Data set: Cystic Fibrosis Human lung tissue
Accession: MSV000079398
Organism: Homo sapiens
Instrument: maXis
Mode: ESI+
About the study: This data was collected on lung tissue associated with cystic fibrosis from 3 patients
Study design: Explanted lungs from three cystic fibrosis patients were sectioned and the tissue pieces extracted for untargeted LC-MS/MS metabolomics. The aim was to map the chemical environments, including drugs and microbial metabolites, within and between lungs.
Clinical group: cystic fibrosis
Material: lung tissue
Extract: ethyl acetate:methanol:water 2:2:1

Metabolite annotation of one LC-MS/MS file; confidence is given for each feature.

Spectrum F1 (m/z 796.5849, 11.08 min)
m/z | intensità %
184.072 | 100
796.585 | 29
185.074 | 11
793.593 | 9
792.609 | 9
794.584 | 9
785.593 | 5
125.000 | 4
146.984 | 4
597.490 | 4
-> Tentative composition C45H83NO8P+.

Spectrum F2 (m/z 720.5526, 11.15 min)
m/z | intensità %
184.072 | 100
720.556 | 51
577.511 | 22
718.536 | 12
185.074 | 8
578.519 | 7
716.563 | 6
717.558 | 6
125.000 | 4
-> Lipid: PC 31:0 (C39H78NO8P, [M+H]+).

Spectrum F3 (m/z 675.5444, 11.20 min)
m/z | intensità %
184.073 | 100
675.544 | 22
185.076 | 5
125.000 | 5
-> Likely formula C37H75N2O6P ([M+H]+, ion C37H76N2O6P+). Likely class: Sphingolipids. (p = 0.98)

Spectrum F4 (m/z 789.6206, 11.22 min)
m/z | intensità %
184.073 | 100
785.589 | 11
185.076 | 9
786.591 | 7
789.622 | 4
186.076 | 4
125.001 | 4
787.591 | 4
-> No confident match or formula.

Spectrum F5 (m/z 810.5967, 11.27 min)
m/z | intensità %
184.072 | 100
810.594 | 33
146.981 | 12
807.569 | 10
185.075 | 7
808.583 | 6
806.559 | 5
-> Likely formula C46H84NO8P ([M+H]+, ion C46H85NO8P+). Likely class: Glycerophospholipids. (p = 0.97)

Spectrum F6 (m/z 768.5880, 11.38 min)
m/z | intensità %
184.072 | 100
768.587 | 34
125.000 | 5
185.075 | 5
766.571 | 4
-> ether phosphatidylcholine; PC O-36:4; C44H82NO7P; [M+H]+.

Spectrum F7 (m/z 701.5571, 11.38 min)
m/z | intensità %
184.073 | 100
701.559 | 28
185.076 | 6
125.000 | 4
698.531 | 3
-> Fragments are those of a sphingomyelin. Mass fits SM 34:2;O2, C39H77N2O6P, as [M+H]+.

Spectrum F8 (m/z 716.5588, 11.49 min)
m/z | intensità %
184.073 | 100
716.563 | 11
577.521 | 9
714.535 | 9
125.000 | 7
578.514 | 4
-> Level 3: PC O-32:2 | C40H78NO7P | [M+H]+. Sum composition; the individual chains are not resolved.
Peak formulas, by exact mass: 716.563: C40H79NO7P+ (precursor); 578.514: C36H68NO4+; 577.521: C37H69O4+

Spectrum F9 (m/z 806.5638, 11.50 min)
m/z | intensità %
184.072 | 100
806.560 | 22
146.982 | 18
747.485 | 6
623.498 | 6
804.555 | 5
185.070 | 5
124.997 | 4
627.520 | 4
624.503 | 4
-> Likely formula C46H80NO8P ([M+H]+, ion C46H81NO8P+). Likely class: Glycerophospholipids. (p = 0.94)

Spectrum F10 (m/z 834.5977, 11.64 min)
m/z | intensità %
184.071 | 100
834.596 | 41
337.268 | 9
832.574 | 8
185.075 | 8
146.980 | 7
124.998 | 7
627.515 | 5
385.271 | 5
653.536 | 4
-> [M+H]+ of PC 40:6, C48H84NO8P. (p = 0.96)

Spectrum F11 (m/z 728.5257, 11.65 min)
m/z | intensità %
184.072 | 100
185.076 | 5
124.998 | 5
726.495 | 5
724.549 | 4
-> Likely formula C40H74NO8P ([M+H]+, ion C40H75NO8P+). Likely class: Glycerophospholipids. (p = 0.91)

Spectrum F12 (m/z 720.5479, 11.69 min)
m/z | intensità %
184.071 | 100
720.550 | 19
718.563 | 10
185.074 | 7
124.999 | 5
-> Level 3: PC 31:0 | C39H78NO8P | [M+H]+. Only the total of carbons and double bonds is known.

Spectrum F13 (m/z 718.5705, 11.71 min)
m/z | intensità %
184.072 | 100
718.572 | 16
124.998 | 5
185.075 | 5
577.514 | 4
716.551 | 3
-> [M+H]+ of PC O-32:1, C40H80NO7P (rule-based lipid annotation). Only the total of carbons and double bonds is known.

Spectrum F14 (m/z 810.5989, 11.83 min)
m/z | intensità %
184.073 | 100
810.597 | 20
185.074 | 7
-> [M+H]+ of PC 38:4, C46H84NO8P (rule-based lipid annotation). Only the total of carbons and double bonds is known.

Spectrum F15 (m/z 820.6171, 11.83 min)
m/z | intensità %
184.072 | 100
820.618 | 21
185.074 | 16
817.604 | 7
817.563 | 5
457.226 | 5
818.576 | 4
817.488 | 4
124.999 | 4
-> ether phosphatidylcholine; PC O-40:6; C48H86NO7P; [M+H]+.

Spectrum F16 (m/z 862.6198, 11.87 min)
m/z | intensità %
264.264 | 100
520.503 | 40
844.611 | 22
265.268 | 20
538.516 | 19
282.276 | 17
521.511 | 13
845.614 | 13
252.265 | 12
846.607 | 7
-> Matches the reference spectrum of Hex2Cer 34:1;O2: C46H87NO13, ion [M+H]+. Sum composition; the individual chains are not resolved. Belongs to dihexosylceramide.
Peak formulas, by exact mass: 844.611: C46H86NO12+ (loss of H2O); 538.516: C34H68NO3+; 282.276: C18H36NO+

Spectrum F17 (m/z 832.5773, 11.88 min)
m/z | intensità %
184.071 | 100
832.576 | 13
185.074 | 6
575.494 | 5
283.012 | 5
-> The ion is C46H84NNaO8P+. Likely class: Glycerophospholipids. Another ion of the same compound would help confirm this. (p = 0.93)

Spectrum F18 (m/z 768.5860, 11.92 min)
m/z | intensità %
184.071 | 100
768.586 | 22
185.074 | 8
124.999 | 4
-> Lipid: PC O-36:4 (C44H82NO7P, [M+H]+).

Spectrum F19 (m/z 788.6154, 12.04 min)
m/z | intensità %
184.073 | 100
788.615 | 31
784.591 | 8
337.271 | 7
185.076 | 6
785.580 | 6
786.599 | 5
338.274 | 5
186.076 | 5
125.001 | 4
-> [M+H]+ of PC 36:1, C44H86NO8P (rule-based lipid annotation). Sum composition; the individual chains are not resolved.
Peak formulas, by exact mass: 788.615: C44H87NO8P+ (precursor); 337.271: C21H37O3+

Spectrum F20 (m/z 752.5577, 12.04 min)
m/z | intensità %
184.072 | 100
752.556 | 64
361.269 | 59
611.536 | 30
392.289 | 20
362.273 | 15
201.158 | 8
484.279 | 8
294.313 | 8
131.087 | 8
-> The ion is C43H79NO7P+. Likely class: Glycerophospholipids. (p = 0.98).
Peak formulas, by exact mass: 752.556: C43H79NO7P+ (precursor); 611.536: C41H71O3+; 484.279: C25H43NO6P+; 392.289: C20H43NO4P+; 361.269: C23H37O3+; 294.313: C20H40N+

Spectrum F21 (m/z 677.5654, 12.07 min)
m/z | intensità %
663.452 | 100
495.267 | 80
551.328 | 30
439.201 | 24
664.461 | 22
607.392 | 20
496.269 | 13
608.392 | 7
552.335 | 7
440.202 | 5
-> No annotation.

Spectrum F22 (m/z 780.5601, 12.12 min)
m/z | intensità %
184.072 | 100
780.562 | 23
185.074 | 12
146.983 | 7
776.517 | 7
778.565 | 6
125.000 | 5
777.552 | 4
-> Likely formula C44H78NO8P ([M+H]+, ion C44H79NO8P+). Likely class: Glycerophospholipids. (p = 0.96).
Peak formulas, by exact mass: 146.983: C4H4O4P+

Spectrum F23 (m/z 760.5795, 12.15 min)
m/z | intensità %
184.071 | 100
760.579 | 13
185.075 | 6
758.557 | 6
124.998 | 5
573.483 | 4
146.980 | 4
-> Likely formula C42H82NO8P ([M+H]+, ion C42H83NO8P+). Likely class: Glycerophospholipids. (p = 0.97)

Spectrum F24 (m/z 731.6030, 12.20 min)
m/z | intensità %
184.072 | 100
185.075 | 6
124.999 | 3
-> [M+H]+ of SM 36:1;O2, C41H83N2O6P (rule-based lipid annotation).

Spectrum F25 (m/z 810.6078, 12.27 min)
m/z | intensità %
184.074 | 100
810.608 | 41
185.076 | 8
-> Likely formula C46H84NO8P ([M+H]+, ion C46H85NO8P+). Likely class: Glycerophospholipids. (p = 0.97)

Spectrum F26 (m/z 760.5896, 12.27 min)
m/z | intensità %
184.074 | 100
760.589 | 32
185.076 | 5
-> Likely formula C42H82NO8P ([M+H]+, ion C42H83NO8P+). Likely class: Glycerophospholipids. (p = 0.98)

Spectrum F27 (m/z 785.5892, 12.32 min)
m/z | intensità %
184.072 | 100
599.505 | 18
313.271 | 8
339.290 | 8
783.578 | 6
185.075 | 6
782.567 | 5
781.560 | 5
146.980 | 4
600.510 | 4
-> No annotation.

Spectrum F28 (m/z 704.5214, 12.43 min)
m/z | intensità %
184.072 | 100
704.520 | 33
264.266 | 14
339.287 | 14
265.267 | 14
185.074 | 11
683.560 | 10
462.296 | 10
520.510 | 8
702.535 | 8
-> PC 30:1, C38H74NO8P, [M+H]+; phosphatidylcholine by its class-specific fragments. Sum composition; the individual chains are not resolved.
Peak formulas, by exact mass: 704.520: C38H75NO8P+ (precursor); 520.510: C34H66NO2+; 462.296: C23H45NO6P+; 339.287: C21H39O3+; 264.266: C18H34N+

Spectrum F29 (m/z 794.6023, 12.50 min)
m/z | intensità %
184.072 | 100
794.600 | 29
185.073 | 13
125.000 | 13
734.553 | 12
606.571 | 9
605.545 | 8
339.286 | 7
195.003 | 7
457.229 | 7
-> [M+H]+ of PC O-38:5, C46H84NO7P (rule-based lipid annotation).
Peak formulas, by exact mass: 794.600: C46H85NO7P+ (precursor); 734.553: C43H77NO6P+ (loss of C3H8O); 339.286: C21H39O3+

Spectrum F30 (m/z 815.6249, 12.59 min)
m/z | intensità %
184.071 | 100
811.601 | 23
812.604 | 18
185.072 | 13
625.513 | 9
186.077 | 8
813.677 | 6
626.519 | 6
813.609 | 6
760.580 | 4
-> Tentative composition C45H88N2O8P+.
Peak formulas, by exact mass: 760.580: C42H83NO8P+ (loss of C3H5N)
